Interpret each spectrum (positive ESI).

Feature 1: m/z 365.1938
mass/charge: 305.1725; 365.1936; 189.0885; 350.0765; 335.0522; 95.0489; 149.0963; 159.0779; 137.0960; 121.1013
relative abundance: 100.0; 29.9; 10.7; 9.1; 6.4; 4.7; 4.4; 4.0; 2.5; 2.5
ion: C16H26NaO4+ loss of C2H4O2; precursor; C10H14NaO2+; -; -; C6H7O+; C10H13O+; -; -; -
Annotation: C18H30NaO6+; most likely C18H30O6 as [M+Na]+. No structure assigned. Class: Prenol lipids. tR 495 s.
Possible structures for C18H30O6 [M+Na]+ (probability): CCC(C)CC(=O)OC1C(=O)C(CO)CC(OC(C)=O)C1C(C)C (in silico) (0.20); not listed (0.80)

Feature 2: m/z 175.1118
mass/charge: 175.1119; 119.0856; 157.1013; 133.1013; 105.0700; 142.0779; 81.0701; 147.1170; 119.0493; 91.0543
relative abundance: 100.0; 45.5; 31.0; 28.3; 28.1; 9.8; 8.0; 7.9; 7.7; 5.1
ion: precursor; C9H11+ loss of C3H4O; C12H13+ loss of H2O; C10H13+ loss of C2H2O; C8H9+ loss of C4H6O; C11H10+•; C6H9+ loss of C6H6O; C11H15+ loss of CO; C8H7O+ loss of C4H8; C7H7+ loss of C5H8O
Annotation: Composition C12H15O+; not identified further. tR 484 s.

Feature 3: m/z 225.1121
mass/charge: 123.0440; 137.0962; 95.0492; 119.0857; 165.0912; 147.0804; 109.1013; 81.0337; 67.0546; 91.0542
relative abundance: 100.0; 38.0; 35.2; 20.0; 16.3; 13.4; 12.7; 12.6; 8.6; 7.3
ion: C7H7O2+; C9H13O+ loss of C3H4O3; C6H7O+; C9H11+; C10H13O2+ loss of C2H4O2; C10H11O+ loss of C2H6O3; C8H13+; C5H5O+; C5H7+; C7H7+
Annotation: Composition C12H17O4+; not identified further. tR 536 s.

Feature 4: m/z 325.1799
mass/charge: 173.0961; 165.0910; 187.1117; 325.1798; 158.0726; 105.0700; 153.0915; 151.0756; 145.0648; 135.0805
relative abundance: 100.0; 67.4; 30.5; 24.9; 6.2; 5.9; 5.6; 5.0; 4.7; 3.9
ion: C12H13O+; C10H13O2+; C13H15O+; precursor; -; C8H9+; C9H13O2+; C9H11O2+; C10H9O+; -
Annotation: Composition C21H25O3+; not identified further. tR 527 s.

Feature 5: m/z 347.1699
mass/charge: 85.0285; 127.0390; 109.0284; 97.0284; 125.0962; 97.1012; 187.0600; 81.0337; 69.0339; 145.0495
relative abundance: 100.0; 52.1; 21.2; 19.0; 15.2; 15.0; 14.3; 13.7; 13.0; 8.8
ion: C4H5O2+; C6H7O3+; C6H5O2+; C5H5O2+; C8H13O+; C7H13+; C8H11O5+; C5H5O+; C4H5O+; C6H9O4+
Annotation: Composition C16H27O8+; not identified further. tR 551 s.

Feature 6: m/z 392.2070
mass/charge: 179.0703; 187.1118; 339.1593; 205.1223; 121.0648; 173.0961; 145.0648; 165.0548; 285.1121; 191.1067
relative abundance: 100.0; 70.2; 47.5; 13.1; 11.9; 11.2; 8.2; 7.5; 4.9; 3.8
ion: C10H11O3+ from *CCc1cc(OC)c2c(c1)OCO2; C13H15O+; C21H23O4+ loss of 2 H2O + NH3; C13H17O2+; C8H9O+; C12H13O+; C10H9O+; C9H9O3+ from *Cc1cc(OC)c2c(c1)OCO2; -; C12H15O2+
Annotation: [M+NH4]+ of 1-[4-[2-(7-methoxy-1,3-benzodioxol-5-yl)ethyl]phenoxy]-3-methylbutane-2,3-diol (C21H26O6); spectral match. COc1cc(CCc2ccc(OCC(O)C(C)(C)O)cc2)cc2c1OCO2. tR 504 s.

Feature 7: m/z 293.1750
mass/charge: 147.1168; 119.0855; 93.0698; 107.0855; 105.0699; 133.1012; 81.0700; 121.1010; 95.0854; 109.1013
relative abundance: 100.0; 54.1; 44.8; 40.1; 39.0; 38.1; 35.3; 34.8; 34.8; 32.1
ion: C11H15+; C9H11+; C7H9+; C8H11+; C8H9+; C10H13+; C6H9+; C9H13+; C7H11+; C8H13+
Annotation: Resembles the [M+H]+ spectrum of 3-HYDROXY-4-(SUCCIN-2-YL)-CARYOLANE delta-LACTONE (CC12CCC3C(CC3(C)C)C3(C1)OC(=O)CC(C(=O)O)C3CC2, m/z 321.2060); the precursor differs by -C2H4. (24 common, 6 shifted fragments) Likely C17H24O4, observed as [M+H]+. Treat the relationship as a lead only. tR 514 s.

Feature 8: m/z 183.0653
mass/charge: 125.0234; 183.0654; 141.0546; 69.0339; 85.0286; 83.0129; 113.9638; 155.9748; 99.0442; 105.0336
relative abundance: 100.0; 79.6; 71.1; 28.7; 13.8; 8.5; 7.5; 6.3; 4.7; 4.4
ion: C6H5O3+ loss of C3H6O; precursor; C7H9O3+ loss of C2H2O; C4H5O+; C4H5O2+ loss of C5H6O2; C4H3O2+; -; -; C5H7O2+ loss of C4H4O2; C7H5O+ loss of C2H6O3
Annotation: Composition C9H11O4+; not identified further. tR 489 s.

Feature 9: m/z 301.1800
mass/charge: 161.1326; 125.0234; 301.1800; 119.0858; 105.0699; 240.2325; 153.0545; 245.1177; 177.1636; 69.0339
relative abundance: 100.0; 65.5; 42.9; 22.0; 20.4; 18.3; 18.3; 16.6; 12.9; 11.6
ion: C12H17+; C6H5O3+; precursor; C9H11+; C8H9+; -; C8H9O3+; C15H17O3+ loss of C4H8; C13H21+; C4H5O+
Annotation: Composition C19H25O3+; not identified further. tR 488 s.

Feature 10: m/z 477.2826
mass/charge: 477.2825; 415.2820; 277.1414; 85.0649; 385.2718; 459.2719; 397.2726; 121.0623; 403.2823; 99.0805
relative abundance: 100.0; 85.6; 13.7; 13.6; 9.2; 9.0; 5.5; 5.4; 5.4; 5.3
ion: precursor; C24H40NaO4+ loss of CH2O3; C14H22NaO4+; C5H9O+; C23H38NaO3+ loss of C2H4O4; C25H40NaO6+ loss of H2O; C24H38NaO3+ loss of CH4O4; C6H10NaO+; C23H40NaO4+ loss of C2H2O3; C6H11O+
Annotation: C25H42NaO7+; most likely C25H42O7 as [M+Na]+. No structure assigned. tR 510 s.
Possible structures for C25H42O7 [M+Na]+ (probability): CC=C(C)C(O)C(C)C=C(C)C(O)C(C)C=C(C)C(O)C(C)C=C(C)C(O)C(O)C(=O)O (0.31); GEX1Q4, COC(C(C)O)C(C)C1OC1(C)CC(C)C=CC=C(CO)C1OC(CC(=O)O)CCC1C (0.05); GEX1Q1, COC(C(C)O)C(C)C1OC1(C)CC(C)C=CC=C(C)C1OC(CC(=O)O)CC(O)C1C (0.04); not listed (0.60)

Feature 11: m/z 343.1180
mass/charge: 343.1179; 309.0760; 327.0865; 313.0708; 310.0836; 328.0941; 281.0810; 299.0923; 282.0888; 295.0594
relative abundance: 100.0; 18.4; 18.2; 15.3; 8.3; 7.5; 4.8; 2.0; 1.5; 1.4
ion: precursor; C18H13O5+ loss of CH6O; C18H15O6+ loss of CH4; C17H13O6+ loss of C2H6; C18H14O5+•; C18H16O6+•; C17H13O4+ loss of C2H6O2; C17H15O5+ loss of C2H4O; -; C17H11O5+ loss of C2H8O
Annotation: Scutellarein tetramethyl ether, COc1ccc(-c2cc(=O)c3c(OC)c(OC)c(OC)cc3o2)cc1 or a close isomer (C19H18O6, [M+H]+). Class: Flavonoids. tR 495 s.
Possible structures for C19H18O6 [M+H]+ (probability): Scutellarein tetramethyl ether, COc1ccc(-c2cc(=O)c3c(OC)c(OC)c(OC)cc3o2)cc1 (0.48); not listed (0.52)

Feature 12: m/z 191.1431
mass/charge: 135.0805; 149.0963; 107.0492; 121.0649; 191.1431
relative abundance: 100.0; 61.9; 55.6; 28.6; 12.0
ion: C9H11O+ loss of C4H8; C10H13O+ loss of C3H6; C7H7O+ loss of C6H12; C8H9O+ loss of C5H10; precursor
Annotation: Composition C13H19O+; not identified further. tR 491 s.

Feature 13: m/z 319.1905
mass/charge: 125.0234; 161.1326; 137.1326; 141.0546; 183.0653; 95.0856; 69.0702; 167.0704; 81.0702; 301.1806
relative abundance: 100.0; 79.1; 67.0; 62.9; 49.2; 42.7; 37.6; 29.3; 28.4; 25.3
ion: C6H5O3+; C12H17+; C10H17+; C7H9O3+; C9H11O4+; C7H11+; C5H9+; C9H11O3+; C6H9+; C19H25O3+ loss of H2O
Annotation: Composition C19H27O4+; not identified further. tR 487 s.

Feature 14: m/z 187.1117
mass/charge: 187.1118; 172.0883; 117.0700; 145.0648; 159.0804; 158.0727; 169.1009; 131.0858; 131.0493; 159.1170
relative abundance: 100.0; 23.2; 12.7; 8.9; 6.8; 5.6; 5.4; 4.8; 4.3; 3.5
ion: precursor; C12H12O+•; C9H9+ loss of C4H6O; C10H9O+ loss of C3H6; C11H11O+ loss of C2H4; C11H10O+•; C13H13+ loss of H2O; C10H11+ loss of C3H4O; C9H7O+ loss of C4H8; C12H15+ loss of CO
Annotation: Composition C13H15O+; not identified further. tR 502 s.

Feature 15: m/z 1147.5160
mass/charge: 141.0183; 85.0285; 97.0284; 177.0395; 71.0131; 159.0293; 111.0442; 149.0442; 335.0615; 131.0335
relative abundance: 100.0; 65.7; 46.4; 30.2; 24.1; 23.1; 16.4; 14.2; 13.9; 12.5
ion: C6H5O4+; C4H5O2+; C5H5O2+; C6H9O6+; C3H3O2+; C6H7O5+; C6H7O2+; C5H9O5+; C12H15O11+; C5H7O4+
Annotation: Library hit: CC1OC(OC2C(OC3C(OC4C(OC5CCC6(C)C(CCC7(C)C6CC=C6C8CC(C)(C(=O)O)CCC8(C)CCC67C)C5(C)CO)OC(C(=O)O)C(O)C4O)OC(C(=O)O)C(O)C3O)OC(C(=O)O)C(O)C2O)C(O)C(O)C1O; C54H82O26; [M+H]+. Isomers are not excluded. tR 539 s.

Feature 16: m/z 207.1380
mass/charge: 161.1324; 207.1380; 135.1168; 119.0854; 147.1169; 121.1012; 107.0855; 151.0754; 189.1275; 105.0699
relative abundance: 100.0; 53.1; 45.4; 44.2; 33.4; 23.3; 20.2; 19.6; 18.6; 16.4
ion: C12H17+ loss of CH2O2; precursor; C10H15+ loss of C3H4O2; C9H11+ loss of C4H8O2; C11H15+ loss of C2H4O2; C9H13+ loss of C4H6O2; C8H11+; C9H11O2+ loss of C4H8; C13H17O+ loss of H2O; C8H9+
Annotation: Composition C13H19O2+; not identified further. tR 423 s.

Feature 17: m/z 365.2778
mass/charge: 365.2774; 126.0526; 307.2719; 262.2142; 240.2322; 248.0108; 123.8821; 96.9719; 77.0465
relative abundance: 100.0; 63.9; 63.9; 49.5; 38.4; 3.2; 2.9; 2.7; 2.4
ion: precursor; C4H9NNaO2+; C17H36N2NaO+ loss of C2H2O2; C15H29NNaO+; C15H30NO+; -; -; -; -
Annotation: Lauramidopropyl betaine, CCCCCCCCCCCC(=O)NCCC[N+](C)(C)CC(=O)[O-] or a close isomer (C19H38N2O3, [M+Na]+). tR 445 s.
Possible structures for C19H38N2O3 [M+Na]+ (probability): Lauramidopropyl betaine, CCCCCCCCCCCC(=O)NCCC[N+](C)(C)CC(=O)[O-] (0.94); not listed (0.06)

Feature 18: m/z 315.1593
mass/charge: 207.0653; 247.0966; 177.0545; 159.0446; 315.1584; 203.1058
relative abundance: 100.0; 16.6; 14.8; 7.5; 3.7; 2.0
ion: C11H11O4+; C14H15O4+ loss of C5H8; C10H9O3+; C10H7O2+; precursor; C13H15O2+
Annotation: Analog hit: 10-(4-hydroxy-6-methoxy-7-methyl-3-oxo-1H-2-benzofuran-5-yl)-4,8-dimethyldeca-4,8-dienoic acid | COc1c(C)c2c(c(O)c1CC=C(C)CCC=C(C)CCC(=O)O)C(=O)OC2 | [M+H-H2O]+ | delta -56.0262 | -C3H4O. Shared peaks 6, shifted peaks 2. That gives C19H23O4+. Treat the relationship as a lead only. tR 556 s.

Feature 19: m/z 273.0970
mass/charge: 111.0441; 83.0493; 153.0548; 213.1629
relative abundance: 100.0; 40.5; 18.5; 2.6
ion: C6H7O2+; C5H7O+; C8H9O3+; -
Annotation: Composition C12H17O7+; not identified further. tR 519 s.

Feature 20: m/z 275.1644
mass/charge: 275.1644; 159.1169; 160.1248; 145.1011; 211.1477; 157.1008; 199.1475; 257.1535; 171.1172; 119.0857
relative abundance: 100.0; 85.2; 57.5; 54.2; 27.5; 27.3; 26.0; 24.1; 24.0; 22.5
ion: precursor; C12H15+; -; C11H13+; C16H19+ loss of CH2O2 + H2O; C12H13+; C15H19+ loss of C2H4O3; C17H21O2+ loss of H2O; C13H15+; C9H11+
Annotation: Level 3: related to the [M+H-H2O]+ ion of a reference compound, CC1(C(=O)O)CCCC2(C)C1CCC13CC(CCC21)C1(CO)OC31, with -C3H6 (-42.0470 Da). 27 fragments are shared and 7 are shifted. That gives C17H23O3+. The link is tentative. tR 515 s.

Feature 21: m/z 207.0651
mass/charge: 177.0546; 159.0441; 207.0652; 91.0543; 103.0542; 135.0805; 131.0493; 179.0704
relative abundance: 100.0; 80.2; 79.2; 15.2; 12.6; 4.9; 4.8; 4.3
ion: C10H9O3+ loss of CH2O; C10H7O2+ loss of CH4O2; precursor; C7H7+; C8H7+; C9H11O+ loss of C2O3; C9H7O+ loss of C2H4O3; C10H11O3+ loss of CO
Annotation: Composition C11H11O4+; not identified further. tR 568 s.

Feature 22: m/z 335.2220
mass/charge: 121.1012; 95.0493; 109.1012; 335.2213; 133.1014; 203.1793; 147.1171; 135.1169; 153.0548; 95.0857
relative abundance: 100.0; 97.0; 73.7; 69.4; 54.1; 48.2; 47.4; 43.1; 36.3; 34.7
ion: C9H13+; C6H7O+; C8H13+; precursor; C10H13+; -; C11H15+; C10H15+; C8H9O3+; C7H11+
Annotation: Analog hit: a known compound | CC1=CCC(C(C)(C)O)CCC(C)=CCCC(C(=O)O)=CCC1 | [M+H]+ | delta +13.9793 | +O -H2. (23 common, 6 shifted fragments) So [M+H]+ of C20H30O4. The formula is firmer than the structure. tR 511 s.

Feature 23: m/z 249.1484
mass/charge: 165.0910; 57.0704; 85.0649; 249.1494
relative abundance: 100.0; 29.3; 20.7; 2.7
ion: C10H13O2+ loss of C5H8O; C4H9+; C5H9O+; precursor
Annotation: Composition C15H21O3+; not identified further. tR 536 s.

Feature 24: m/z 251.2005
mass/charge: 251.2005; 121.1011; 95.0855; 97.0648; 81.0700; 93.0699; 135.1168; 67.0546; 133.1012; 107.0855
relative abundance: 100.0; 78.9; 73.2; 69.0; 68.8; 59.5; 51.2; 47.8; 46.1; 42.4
ion: precursor; C9H13+; C7H11+; C6H9O+; C6H9+; C7H9+; C10H15+; C5H7+; C10H13+; C8H11+
Annotation: Composition C16H27O2+; not identified further. tR 551 s.

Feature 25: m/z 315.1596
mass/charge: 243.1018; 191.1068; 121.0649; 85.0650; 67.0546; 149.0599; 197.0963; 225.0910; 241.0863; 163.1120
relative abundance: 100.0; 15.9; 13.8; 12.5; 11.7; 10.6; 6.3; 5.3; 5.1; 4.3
ion: C15H15O3+ loss of C4H8O; C12H15O2+; C8H9O+; C5H9O+; C5H7+; C9H9O2+; C14H13O+; C15H13O2+ loss of C4H10O2; C15H13O3+ loss of C4H10O; C11H15O+
Annotation: Composition C19H23O4+; not identified further. tR 480 s.

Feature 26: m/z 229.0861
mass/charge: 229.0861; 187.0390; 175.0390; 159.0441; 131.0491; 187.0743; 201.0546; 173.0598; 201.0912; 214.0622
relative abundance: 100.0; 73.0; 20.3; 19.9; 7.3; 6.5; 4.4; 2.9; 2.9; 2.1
ion: precursor; C11H7O3+ loss of C3H6; C10H7O3+ loss of C4H6; C10H7O2+ loss of C4H6O; C9H7O+ loss of C5H6O2; -; C12H9O3+ loss of C2H4; -; -; -
Annotation: Composition C14H13O3+; not identified further. tR 424 s.

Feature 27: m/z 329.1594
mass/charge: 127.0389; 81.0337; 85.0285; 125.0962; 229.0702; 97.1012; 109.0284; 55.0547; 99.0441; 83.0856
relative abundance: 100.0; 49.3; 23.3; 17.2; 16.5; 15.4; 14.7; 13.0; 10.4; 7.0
ion: C6H7O3+; C5H5O+; C4H5O2+; C8H13O+; C10H13O6+; C7H13+; C6H5O2+; C4H7+; C5H7O2+; C6H11+
Annotation: Composition C16H25O7+; not identified further. tR 550 s.

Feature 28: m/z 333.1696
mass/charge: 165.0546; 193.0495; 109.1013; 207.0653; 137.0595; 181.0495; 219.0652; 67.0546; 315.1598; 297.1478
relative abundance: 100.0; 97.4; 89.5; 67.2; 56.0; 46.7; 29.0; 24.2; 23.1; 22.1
ion: C9H9O3+; C10H9O4+; C8H13+; C11H11O4+; C8H9O2+; C9H9O4+; C12H11O4+; C5H7+; C19H23O4+ loss of H2O; C19H21O3+ loss of 2 H2O
Annotation: Composition C19H25O5+; not identified further. tR 565 s.

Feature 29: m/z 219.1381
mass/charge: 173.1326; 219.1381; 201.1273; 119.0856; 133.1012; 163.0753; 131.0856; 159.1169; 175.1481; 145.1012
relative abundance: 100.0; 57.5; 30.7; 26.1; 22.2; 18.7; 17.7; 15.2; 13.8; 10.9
ion: C13H17+ loss of CH2O2; precursor; C14H17O+ loss of H2O; C9H11+; C10H13+ loss of C4H6O2; C10H11O2+ loss of C4H8; C10H11+ loss of C4H8O2; C12H15+ loss of C2H4O2; C13H19+ loss of CO2; C11H13+ loss of C3H6O2
Annotation: C14H19O2+; most likely C14H18O2 as [M+H]+. No structure assigned. tR 507 s.

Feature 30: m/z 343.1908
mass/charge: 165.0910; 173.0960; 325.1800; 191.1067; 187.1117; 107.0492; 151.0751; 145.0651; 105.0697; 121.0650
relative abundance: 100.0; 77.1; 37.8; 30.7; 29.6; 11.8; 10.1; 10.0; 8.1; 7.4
ion: C10H13O2+; C12H13O+; C21H25O3+ loss of H2O; C12H15O2+; C13H15O+; C7H7O+; C9H11O2+; C10H9O+; C8H9+; C8H9O+
Annotation: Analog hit: 1-[4-[2-(7-methoxy-1,3-benzodioxol-5-yl)ethyl]phenoxy]-3-methylbutane-2,3-diol | COc1cc(CCc2ccc(OCC(O)C(C)(C)O)cc2)cc2c1OCO2 | [M+H-H2O]+ | delta -13.9793 | +H2 -O. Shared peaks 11, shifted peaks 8. That gives C21H27O4+. Suggests a carbonyl reduced to CH2. The scaffold is a hypothesis. tR 526 s.

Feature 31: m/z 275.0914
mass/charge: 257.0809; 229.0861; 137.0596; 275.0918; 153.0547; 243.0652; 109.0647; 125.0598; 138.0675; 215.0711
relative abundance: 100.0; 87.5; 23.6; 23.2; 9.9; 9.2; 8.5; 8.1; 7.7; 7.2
ion: C15H13O4+ loss of H2O; C14H13O3+ loss of CH2O2; C8H9O2+; precursor; C8H9O3+; C14H11O4+ loss of CH4O; C7H9O+; C7H9O2+; -; C13H11O3+ loss of C2H4O2
Annotation: C15H15O5+; most likely C15H14O5 as [M+H]+. No structure assigned. tR 563 s.

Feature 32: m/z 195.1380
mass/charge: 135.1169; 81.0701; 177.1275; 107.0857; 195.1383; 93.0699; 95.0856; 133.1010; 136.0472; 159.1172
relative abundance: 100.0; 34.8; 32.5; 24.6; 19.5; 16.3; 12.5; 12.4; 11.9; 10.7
ion: C10H15+ loss of C2H4O2; C6H9+; C12H17O+ loss of H2O; C8H11+ loss of C4H8O2; precursor; C7H9+; C7H11+; C10H13+ loss of C2H6O2; -; C12H15+ loss of 2 H2O
Annotation: Composition C12H19O2+; not identified further. tR 488 s.

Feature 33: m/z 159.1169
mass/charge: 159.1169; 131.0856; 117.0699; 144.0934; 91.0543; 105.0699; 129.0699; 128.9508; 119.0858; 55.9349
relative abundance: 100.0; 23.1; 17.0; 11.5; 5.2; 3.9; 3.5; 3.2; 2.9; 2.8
ion: precursor; C10H11+ loss of C2H4; C9H9+ loss of C3H6; C11H12+•; C7H7+ loss of C5H8; C8H9+ loss of C4H6; C10H9+ loss of C2H6; -; C9H11+ loss of C3H4; -
Annotation: Composition C12H15+; not identified further. May be an in-source fragment. tR 423 s.

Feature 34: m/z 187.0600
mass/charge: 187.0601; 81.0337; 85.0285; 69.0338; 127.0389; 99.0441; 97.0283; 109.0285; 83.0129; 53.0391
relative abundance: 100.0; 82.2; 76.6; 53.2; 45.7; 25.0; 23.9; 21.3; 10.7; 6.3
ion: precursor; C5H5O+; C4H5O2+; C4H5O+; C6H7O3+ loss of C2H4O2; C5H7O2+ loss of C3H4O3; C5H5O2+ loss of C3H6O3; C6H5O2+ loss of C2H6O3; C4H3O2+; C4H5+
Annotation: Composition C8H11O5+; not identified further. tR 550 s.

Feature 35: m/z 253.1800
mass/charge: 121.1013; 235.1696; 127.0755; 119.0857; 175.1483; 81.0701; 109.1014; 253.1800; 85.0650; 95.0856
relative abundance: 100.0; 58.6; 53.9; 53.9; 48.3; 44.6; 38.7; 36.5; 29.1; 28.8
ion: C9H13+; C15H23O2+ loss of H2O; C7H11O2+; C9H11+; C13H19+ loss of C2H6O3; C6H9+; C8H13+; precursor; C5H9O+; C7H11+
Annotation: C15H25O3+; most likely C15H24O3 as [M+H]+. No structure assigned. tR 483 s.
Possible structures for C15H24O3 [M+H]+ (probability): tricinonoic acid, C=C(C=CC(CCC(C)=O)C(C)C)CCC(=O)O (0.15); 7-methylidene-10-oxo-4-propan-2-ylundec-5-enoic acid, C=C(C=CC(CCC(=O)O)C(C)C)CCC(C)=O (0.08); not listed (0.77)

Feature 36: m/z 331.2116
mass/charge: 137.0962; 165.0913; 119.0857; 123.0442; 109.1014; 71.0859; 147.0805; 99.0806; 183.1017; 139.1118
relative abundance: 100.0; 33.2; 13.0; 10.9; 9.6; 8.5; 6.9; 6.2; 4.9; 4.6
ion: C9H13O+; C10H13O2+; C9H11+; C7H7O2+; C8H13+; C5H11+; C10H11O+; C6H11O+; C10H15O3+; C9H15O+
Annotation: C17H31O6+; most likely C17H30O6 as [M+H]+. No structure assigned. tR 504 s.
Possible structures for C17H30O6 [M+H]+ (probability): CCC(C)CC(=O)OC1C(=O)C(CO)C(OC)C(O)C1C(C)C (in silico) (0.11); not listed (0.89)

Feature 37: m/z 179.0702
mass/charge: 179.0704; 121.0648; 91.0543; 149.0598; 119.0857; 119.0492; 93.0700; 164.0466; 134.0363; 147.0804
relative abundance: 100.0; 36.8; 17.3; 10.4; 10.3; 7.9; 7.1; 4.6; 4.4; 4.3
ion: precursor; C8H9O+ loss of C2H2O2; C7H7+ loss of C3H4O3; C9H9O2+ loss of CH2O; -; C8H7O+ loss of C2H4O2; C7H9+ loss of C3H2O3; C9H8O3+•; C8H6O2+•; -
Annotation: Composition C10H11O3+; not identified further. tR 502 s.

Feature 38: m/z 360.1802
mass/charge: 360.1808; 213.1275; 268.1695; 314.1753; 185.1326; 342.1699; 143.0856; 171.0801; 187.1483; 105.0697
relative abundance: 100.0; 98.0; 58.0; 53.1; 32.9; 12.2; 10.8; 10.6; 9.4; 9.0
ion: precursor; C15H17O+; C18H22NO+ loss of C2H4O4; C19H24NO3+ loss of CH2O2; C14H17+; C20H24NO4+ loss of H2O; C11H11+; C12H11O+; C14H19+; C8H9+
Annotation: Composition C20H26NO5+; not identified further. tR 567 s.

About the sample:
Instrument: Q Exactive
Preparation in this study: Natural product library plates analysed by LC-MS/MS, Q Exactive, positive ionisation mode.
Method: Q Exactive, positive mode
Material: natural product library plate
Study: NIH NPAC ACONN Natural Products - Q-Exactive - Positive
